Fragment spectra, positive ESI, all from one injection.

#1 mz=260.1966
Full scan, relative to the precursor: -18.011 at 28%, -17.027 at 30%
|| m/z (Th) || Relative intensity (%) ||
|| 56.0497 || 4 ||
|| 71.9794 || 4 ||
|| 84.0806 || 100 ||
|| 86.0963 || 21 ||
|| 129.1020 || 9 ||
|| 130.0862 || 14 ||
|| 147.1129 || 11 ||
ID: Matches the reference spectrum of H-Lys-Leu-OH. Formula C12H25N3O3, ion [M+H]+, structure CC(C)CC(NC(=O)C(N)CCCCN)C(=O)O. The spectrum does not separate it from Lysyl-Isoleucine (CCC(C)C(NC(=O)C(N)CCCCN)C(=O)O). Belongs to Organic acids and derivatives > Carboxylic acids and derivatives. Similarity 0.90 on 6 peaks. Retention 13.3 min. CE 50.
Annotated peaks: 56.0497: C3H6N+; 84.0806: C5H10N+; 86.0963: C5H12N+; 129.1020: C6H13N2O+; 130.0862: C6H12NO2+; 147.1129: C6H15N2O2+

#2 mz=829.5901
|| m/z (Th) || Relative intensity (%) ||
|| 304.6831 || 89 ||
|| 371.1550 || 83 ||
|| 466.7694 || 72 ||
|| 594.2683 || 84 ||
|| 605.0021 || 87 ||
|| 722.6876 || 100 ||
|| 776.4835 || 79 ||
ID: Unknown. Retention 13.3 min. CE 50.

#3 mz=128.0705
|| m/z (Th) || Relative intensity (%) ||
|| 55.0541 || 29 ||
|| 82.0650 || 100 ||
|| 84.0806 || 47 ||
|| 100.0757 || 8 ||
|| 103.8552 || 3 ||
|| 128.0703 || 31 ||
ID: Composition C6H10NO2+; not identified further. Retention 13.3 min. CE 50.
Ranked candidates for C6H9NO2 [M+H]+: 0.14 2,3,4,5-tetrahydropyridine-2-carboxylic acid, O=C(O)C1CCCC=N1; 0.86 something else
Annotated peaks: 55.0541: C4H7+; 82.0650: C5H8N+; 84.0806: C5H10N+; 100.0757: C5H10NO+; 128.0703: C6H10NO2+ (precursor)

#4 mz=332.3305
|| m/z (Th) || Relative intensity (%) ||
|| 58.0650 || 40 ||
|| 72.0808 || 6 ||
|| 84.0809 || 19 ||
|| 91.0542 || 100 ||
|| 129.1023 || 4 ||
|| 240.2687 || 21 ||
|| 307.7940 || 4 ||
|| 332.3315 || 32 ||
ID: Composition C23H42N+; not identified further. Class: Benzene and substituted derivatives. Retention 13.3 min. CE 50.
Annotated peaks: 58.0650: C3H8N+; 72.0808: C4H10N+; 84.0809: C5H10N+; 91.0542: C7H7+; 240.2687: C16H34N+; 332.3315: C23H42N+ (precursor)

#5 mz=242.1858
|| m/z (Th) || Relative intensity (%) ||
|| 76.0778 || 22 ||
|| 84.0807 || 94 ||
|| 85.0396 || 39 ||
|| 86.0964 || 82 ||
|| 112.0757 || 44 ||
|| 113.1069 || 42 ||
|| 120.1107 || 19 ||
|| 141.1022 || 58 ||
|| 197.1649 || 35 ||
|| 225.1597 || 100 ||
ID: Ion C12H24N3O2+, likely [M+H]+ of C12H23N3O2; structure open. Retention 13.3 min. CE 50.
Ranked candidates for C12H23N3O2 [M+H]+: 0.34 3-(4-aminobutyl)-6-(2-methylpropyl)piperazine-2,5-dione, CC(C)CC1NC(=O)C(CCCCN)NC1=O; 0.12 3-(4-aminobutyl)-6-[(2S)-butan-2-yl]piperazine-2,5-dione, CCC(C)C1NC(=O)C(CCCCN)NC1=O (in silico); 0.54 something else
Annotated peaks: 84.0807: C5H10N+; 85.0396: C3H5N2O+; 86.0964: C5H12N+; 112.0757: C6H10NO+; 113.1069: C6H13N2+; 141.1022: C7H13N2O+; 197.1649: C11H21N2O+; 225.1597: C12H21N2O2+

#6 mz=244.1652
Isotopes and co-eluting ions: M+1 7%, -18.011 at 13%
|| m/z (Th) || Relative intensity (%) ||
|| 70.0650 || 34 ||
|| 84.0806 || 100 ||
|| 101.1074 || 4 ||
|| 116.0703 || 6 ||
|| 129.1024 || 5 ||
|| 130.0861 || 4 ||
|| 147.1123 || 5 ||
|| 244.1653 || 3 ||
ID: Composition C11H22N3O3+; not identified further. Class: Carboxylic acids and derivatives. Retention 13.3 min. CE 50.
Annotated peaks: 70.0650: C4H8N+; 84.0806: C5H10N+; 101.1074: C5H13N2+; 116.0703: C5H10NO2+; 129.1024: C6H13N2O+; 147.1123: C6H15N2O2+; 244.1653: C11H22N3O3+ (precursor)

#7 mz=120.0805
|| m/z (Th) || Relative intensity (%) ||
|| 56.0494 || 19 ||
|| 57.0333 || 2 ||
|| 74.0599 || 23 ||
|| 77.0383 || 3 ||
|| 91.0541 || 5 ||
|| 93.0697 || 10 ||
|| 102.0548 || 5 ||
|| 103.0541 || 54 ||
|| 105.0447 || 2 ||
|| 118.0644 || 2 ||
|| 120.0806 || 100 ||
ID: Composition C8H10N+; not identified further. Possibly formed in the source. Retention 13.3 min. CE 50.
Annotated peaks: 56.0494: C3H6N+; 77.0383: C6H5+; 91.0541: C7H7+; 93.0697: C7H9+; 103.0541: C8H7+; 120.0806: C8H10N+ (precursor)

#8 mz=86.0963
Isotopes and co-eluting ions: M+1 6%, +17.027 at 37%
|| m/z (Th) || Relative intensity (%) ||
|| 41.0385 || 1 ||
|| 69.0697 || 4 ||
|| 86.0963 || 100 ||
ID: Composition C5H12N+; not identified further. Retention 13.3 min. CE 50.
Annotated peaks: 41.0385: C3H5+; 69.0697: C5H9+; 86.0963: C5H12N+ (precursor)

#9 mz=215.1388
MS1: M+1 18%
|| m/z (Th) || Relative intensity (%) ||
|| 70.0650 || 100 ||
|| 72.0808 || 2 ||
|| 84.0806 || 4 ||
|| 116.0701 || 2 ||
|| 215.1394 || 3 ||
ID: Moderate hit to H-Pro-Val-OH, CC(C)C(NC(=O)C1CCCN1)C(=O)O; C10H18N2O3 as [M+H]+. The formula is firmer than the structure. Belongs to Carboxylic acids and derivatives. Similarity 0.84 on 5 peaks. Retention 13.3 min. CE 50.
Annotated peaks: 70.0650: C4H8N+; 72.0808: C4H10N+; 84.0806: C5H10N+; 116.0701: C5H10NO2+; 215.1394: C10H19N2O3+ (precursor)

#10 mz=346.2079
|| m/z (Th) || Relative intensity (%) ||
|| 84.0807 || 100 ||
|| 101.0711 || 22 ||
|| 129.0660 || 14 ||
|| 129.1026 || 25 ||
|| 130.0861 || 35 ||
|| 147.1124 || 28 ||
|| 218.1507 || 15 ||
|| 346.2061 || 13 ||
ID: Ion C14H28N5O5+, likely [M+H]+ of C14H27N5O5; structure open. Class: Polypeptides. Retention 13.3 min. CE 50.
Ranked candidates for C14H27N5O5 [M+H]+: 0.18 CC(N)C(=O)NCC(=O)NC(C)C(=O)NC(CCCCN)C(=O)O (in silico); 0.82 something else
Annotated peaks: 84.0807: C5H10N+; 101.0711: C4H9N2O+; 129.0660: C5H9N2O2+; 129.1026: C6H13N2O+; 130.0861: C6H12NO2+; 147.1124: C6H15N2O2+; 346.2061: C14H28N5O5+ (precursor)

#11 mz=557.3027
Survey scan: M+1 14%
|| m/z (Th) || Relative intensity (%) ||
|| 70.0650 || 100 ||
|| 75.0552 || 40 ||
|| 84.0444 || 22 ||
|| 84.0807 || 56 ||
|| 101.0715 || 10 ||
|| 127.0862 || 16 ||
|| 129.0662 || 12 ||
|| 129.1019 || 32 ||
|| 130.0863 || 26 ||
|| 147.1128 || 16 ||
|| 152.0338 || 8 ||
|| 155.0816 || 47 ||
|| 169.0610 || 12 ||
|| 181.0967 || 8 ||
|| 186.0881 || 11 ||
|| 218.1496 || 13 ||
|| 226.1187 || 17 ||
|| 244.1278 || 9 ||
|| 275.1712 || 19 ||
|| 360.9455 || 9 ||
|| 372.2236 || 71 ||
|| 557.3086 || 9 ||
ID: Ion C23H41N8O8+, likely [M+H]+ of C23H40N8O8; structure open. Class: Carboxylic acids and derivatives. Retention 13.4 min. CE 50.
Ranked candidates for C23H40N8O8 [M+H]+: 0.16 CC(NC(=O)CNC(=O)C1CCCN1C(=O)C(CCC(N)=O)NC(=O)CN)C(=O)NC(CCCCN)C(=O)O (in silico); 0.84 something else
Annotated peaks: 70.0650: C4H8N+; 75.0552: C2H7N2O+; 84.0444: C4H6NO+; 84.0807: C5H10N+; 101.0715: C4H9N2O+; 127.0862: C6H11N2O+; 129.0662: C5H9N2O2+; 129.1019: C6H13N2O+; 130.0863: C6H12NO2+; 147.1128: C6H15N2O2+; 152.0338: C7H6NO3+; 155.0816: C7H11N2O2+; 169.0610: C7H9N2O3+; 181.0967: C9H13N2O2+; 186.0881: C7H12N3O3+; 218.1496: C9H20N3O3+; 226.1187: C10H16N3O3+; 275.1712: C11H23N4O4+; 372.2236: C16H30N5O5+; 557.3086: C23H41N8O8+ (precursor)

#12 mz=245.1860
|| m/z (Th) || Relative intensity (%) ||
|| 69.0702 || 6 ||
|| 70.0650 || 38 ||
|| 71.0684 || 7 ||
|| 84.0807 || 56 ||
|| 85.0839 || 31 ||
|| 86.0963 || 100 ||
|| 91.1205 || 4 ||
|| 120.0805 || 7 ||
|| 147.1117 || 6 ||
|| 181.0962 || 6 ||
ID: Ion C12H25N2O3+, likely [M+H]+ of C12H24N2O3; structure open. Class: Carboxylic acids and derivatives. Retention 13.4 min. CE 50.
Annotated peaks: 69.0702: C5H9+; 70.0650: C4H8N+; 84.0807: C5H10N+; 86.0963: C5H12N+; 120.0805: C8H10N+; 147.1117: C6H15N2O2+

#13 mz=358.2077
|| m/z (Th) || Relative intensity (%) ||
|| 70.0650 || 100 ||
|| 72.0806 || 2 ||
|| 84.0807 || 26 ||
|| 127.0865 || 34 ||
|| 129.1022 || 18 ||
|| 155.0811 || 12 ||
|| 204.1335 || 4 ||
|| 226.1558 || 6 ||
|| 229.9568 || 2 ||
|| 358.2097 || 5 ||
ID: Ion C15H28N5O5+, likely [M+H]+ of C15H27N5O5; structure open. Class: Polypeptides. Retention 13.4 min. CE 50.
Annotated peaks: 70.0650: C4H8N+; 84.0807: C5H10N+; 127.0865: C6H11N2O+; 129.1022: C6H13N2O+; 155.0811: C7H11N2O2+; 358.2097: C15H28N5O5+ (precursor)

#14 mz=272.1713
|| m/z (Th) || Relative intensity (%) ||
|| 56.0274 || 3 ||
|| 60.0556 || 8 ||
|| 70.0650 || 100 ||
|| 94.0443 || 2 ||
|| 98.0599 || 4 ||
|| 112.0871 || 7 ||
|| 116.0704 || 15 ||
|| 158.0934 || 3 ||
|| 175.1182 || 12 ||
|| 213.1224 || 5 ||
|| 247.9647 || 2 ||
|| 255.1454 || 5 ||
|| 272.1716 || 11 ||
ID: Ion C11H22N5O3+, likely [M+H]+ of C11H21N5O3; structure open. Class: Carboxylic acids and derivatives. Retention 13.4 min. CE 50.
Ranked candidates for C11H21N5O3 [M+H]+: 0.40 NC(N)=NCCCC(N)C(=O)N1CCCC1C(=O)O; 0.07 Prolylarginine, N=C(N)NCCCC(NC(=O)C1CCCN1)C(=O)O; 0.53 something else
Annotated peaks: 70.0650: C4H8N+; 98.0599: C5H8NO+; 112.0871: C5H10N3+; 116.0704: C5H10NO2+; 175.1182: C6H15N4O2+; 213.1224: C10H17N2O3+; 255.1454: C11H19N4O3+; 272.1716: C11H22N5O3+ (precursor)

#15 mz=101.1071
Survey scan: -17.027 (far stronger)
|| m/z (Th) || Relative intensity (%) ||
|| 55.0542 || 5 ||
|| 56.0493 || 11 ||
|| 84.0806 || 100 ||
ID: Ion C5H13N2+, likely [M+H]+ of C5H12N2; structure open. Retention 13.4 min. CE 50.
Ranked candidates for C5H12N2 [M+H]+: 0.17 piperidin-3-amine, NC1CCCNC1; 0.12 piperidin-4-amine, NC1CCNCC1; 0.11 NCC1CCCN1; 0.60 something else
Annotated peaks: 55.0542: C4H7+; 56.0493: C3H6N+; 84.0806: C5H10N+

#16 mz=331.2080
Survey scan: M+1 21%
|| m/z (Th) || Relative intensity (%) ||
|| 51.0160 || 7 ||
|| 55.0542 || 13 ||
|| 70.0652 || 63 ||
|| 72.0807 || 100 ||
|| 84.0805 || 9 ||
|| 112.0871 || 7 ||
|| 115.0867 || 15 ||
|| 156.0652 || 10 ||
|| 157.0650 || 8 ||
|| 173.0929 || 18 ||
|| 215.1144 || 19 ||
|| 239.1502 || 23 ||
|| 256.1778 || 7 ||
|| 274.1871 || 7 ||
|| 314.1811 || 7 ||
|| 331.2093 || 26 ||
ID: Ion C13H27N6O4+, likely [M+H]+ of C13H26N6O4; structure open. Class: Polypeptides. Retention 13.4 min. CE 50.
Annotated peaks: 55.0542: C4H7+; 70.0652: C4H8N+; 72.0807: C4H10N+; 84.0805: C5H10N+; 112.0871: C5H10N3+; 115.0867: C5H11N2O+; 156.0652: C7H10NO3+; 215.1144: C8H15N4O3+; 239.1502: C11H19N4O2+; 274.1871: C11H24N5O3+; 314.1811: C13H24N5O4+; 331.2093: C13H27N6O4+ (precursor)

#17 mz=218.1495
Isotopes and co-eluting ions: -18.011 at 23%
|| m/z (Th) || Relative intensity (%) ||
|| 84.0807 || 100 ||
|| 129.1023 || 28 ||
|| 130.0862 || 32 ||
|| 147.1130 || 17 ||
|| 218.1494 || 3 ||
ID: Composition C9H20N3O3+; not identified further. Class: Carboxylic acids and derivatives. Retention 13.4 min. CE 50.
Annotated peaks: 84.0807: C5H10N+; 129.1023: C6H13N2O+; 130.0862: C6H12NO2+; 147.1130: C6H15N2O2+; 218.1494: C9H20N3O3+ (precursor)

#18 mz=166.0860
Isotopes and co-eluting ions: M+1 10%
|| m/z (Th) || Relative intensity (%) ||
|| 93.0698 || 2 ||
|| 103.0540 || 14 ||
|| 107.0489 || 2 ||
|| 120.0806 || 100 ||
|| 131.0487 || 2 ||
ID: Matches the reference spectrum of Phenylalanine. Formula C9H11NO2, ion [M+H]+, structure NC(Cc1ccccc1)C(=O)O. No standard was run, so an isomer is possible. Compound class: Carboxylic acids and derivatives. Retention 13.4 min. CE 50.
Annotated peaks: 93.0698: C7H9+; 103.0540: C8H7+; 107.0489: C7H7O+; 120.0806: C8H10N+; 131.0487: C9H7O+

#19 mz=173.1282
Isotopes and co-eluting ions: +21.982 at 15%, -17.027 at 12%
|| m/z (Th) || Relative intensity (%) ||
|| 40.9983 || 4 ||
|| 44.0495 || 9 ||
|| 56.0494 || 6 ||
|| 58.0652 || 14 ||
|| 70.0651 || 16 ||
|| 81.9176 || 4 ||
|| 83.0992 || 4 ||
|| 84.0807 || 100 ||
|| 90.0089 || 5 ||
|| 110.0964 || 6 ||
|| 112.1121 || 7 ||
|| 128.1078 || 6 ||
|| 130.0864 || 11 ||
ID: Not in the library, but it fragments like N-Methyllysine (CNCCCCC(N)C(=O)O) offset by +12.0000 = +C. Formula C8H16N2O2, [M+H]+. The link is tentative. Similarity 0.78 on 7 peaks. Retention 13.4 min. CE 50.
Annotated peaks: 56.0494: C3H6N+; 70.0651: C4H8N+; 84.0807: C5H10N+; 110.0964: C7H12N+; 112.1121: C7H14N+; 128.1078: C7H14NO+; 130.0864: C6H12NO2+

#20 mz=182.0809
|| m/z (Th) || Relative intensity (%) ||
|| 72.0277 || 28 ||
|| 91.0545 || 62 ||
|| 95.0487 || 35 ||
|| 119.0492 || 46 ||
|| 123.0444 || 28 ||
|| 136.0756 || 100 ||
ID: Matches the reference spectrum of Tyrosine. Formula C9H11NO3, ion [M+H]+, structure NC(Cc1ccc(O)cc1)C(=O)O. Ambiguous: 3-Hydroxyphenylalanine (NC(Cc1cccc(O)c1)C(=O)O) fits too. Belongs to Carboxylic acids and derivatives. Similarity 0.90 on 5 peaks. Retention 13.4 min. CE 50.
Annotated peaks: 91.0545: C7H7+; 95.0487: C6H7O+; 119.0492: C8H7O+; 123.0444: C7H7O2+; 136.0756: C8H10NO+

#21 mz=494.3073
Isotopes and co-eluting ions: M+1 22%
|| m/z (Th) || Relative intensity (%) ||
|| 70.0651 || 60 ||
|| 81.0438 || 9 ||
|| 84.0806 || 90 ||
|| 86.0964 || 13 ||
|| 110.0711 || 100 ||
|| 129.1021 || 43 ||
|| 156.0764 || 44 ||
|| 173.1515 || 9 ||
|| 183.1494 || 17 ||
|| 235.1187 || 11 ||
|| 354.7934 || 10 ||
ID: Ion C23H40N7O5+, likely [M+H]+ of C23H39N7O5; structure open. Class: Polypeptides. Retention 13.4 min. CE 50.
Annotated peaks: 70.0651: C4H8N+; 81.0438: C4H5N2+; 84.0806: C5H10N+; 86.0964: C5H12N+; 110.0711: C5H8N3+; 129.1021: C6H13N2O+; 156.0764: C6H10N3O2+; 173.1515: C6H17N6+; 183.1494: C10H19N2O+; 235.1187: C11H15N4O2+

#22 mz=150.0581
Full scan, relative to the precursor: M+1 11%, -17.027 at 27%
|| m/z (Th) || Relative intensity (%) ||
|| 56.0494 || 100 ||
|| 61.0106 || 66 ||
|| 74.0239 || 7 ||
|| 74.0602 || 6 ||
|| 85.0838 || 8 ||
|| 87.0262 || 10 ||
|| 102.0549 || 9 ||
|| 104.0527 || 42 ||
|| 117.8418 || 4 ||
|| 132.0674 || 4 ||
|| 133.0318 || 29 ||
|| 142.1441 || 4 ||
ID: Methionine, C5H11NO2S, [M+H]+, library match (level 2). SMILES CSCCC(N)C(=O)O. Belongs to Carboxylic acids and derivatives. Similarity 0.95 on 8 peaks. Retention 13.4 min. CE 50.
Annotated peaks: 56.0494: C3H6N+; 61.0106: C2H5S+; 74.0239: C2H4NO2+; 74.0602: C3H8NO+; 87.0262: C4H7S+; 102.0549: C4H8NO2+; 104.0527: C4H10NS+; 133.0318: C5H9O2S+

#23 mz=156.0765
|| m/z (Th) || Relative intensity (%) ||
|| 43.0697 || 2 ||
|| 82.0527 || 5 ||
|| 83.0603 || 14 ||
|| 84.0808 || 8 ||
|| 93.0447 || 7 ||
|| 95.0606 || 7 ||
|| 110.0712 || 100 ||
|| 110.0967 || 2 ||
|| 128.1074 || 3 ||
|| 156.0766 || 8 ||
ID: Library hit: histidine; C6H9N3O2; [M+H]+; n1c[nH]c(CC(N)C(=O)O)c1. Regioisomers cannot be ruled out by MS2. (Organic acids and derivatives > Carboxylic acids and derivatives). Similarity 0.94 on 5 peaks. Possibly an in-source product of scan 21. Retention 13.4 min. CE 50.
Annotated peaks: 83.0603: C4H7N2+ (piece *Cc1cnc[nH]1); 93.0447: C5H5N2+; 95.0606: C5H7N2+; 110.0712: C5H8N3+ histidine immonium; 156.0766: C6H10N3O2+ (precursor)

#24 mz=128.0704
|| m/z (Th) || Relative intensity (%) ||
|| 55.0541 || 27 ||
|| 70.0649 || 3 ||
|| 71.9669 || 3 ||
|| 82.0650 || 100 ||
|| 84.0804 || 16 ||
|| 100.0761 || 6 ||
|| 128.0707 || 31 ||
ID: Composition C6H10NO2+; not identified further. Retention 13.4 min. CE 50.
Ranked candidates for C6H9NO2 [M+H]+: 0.14 2,3,4,5-tetrahydropyridine-2-carboxylic acid, O=C(O)C1CCCC=N1; 0.86 something else
Annotated peaks: 55.0541: C4H7+; 82.0650: C5H8N+; 84.0804: C5H10N+; 100.0761: C5H10NO+; 128.0707: C6H10NO2+ (precursor)

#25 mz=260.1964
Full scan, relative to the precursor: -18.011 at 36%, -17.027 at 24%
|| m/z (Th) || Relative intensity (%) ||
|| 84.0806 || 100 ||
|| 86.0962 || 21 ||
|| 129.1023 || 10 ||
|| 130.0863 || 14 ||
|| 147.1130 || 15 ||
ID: Putatively H-Lys-Leu-OH (C12H25N3O3, [M+H]+): CC(C)CC(NC(=O)C(N)CCCCN)C(=O)O The spectrum does not separate it from Lysyl-Isoleucine (CCC(C)C(NC(=O)C(N)CCCCN)C(=O)O). Compound class: Organic acids and derivatives > Carboxylic acids and derivatives. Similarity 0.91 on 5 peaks. Retention 13.4 min. CE 50.
Annotated peaks: 84.0806: C5H10N+; 86.0962: C5H12N+; 129.1023: C6H13N2O+; 130.0863: C6H12NO2+; 147.1130: C6H15N2O2+

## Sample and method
Mass spectrometer: Thermo Orbitrap Exploris 240
Run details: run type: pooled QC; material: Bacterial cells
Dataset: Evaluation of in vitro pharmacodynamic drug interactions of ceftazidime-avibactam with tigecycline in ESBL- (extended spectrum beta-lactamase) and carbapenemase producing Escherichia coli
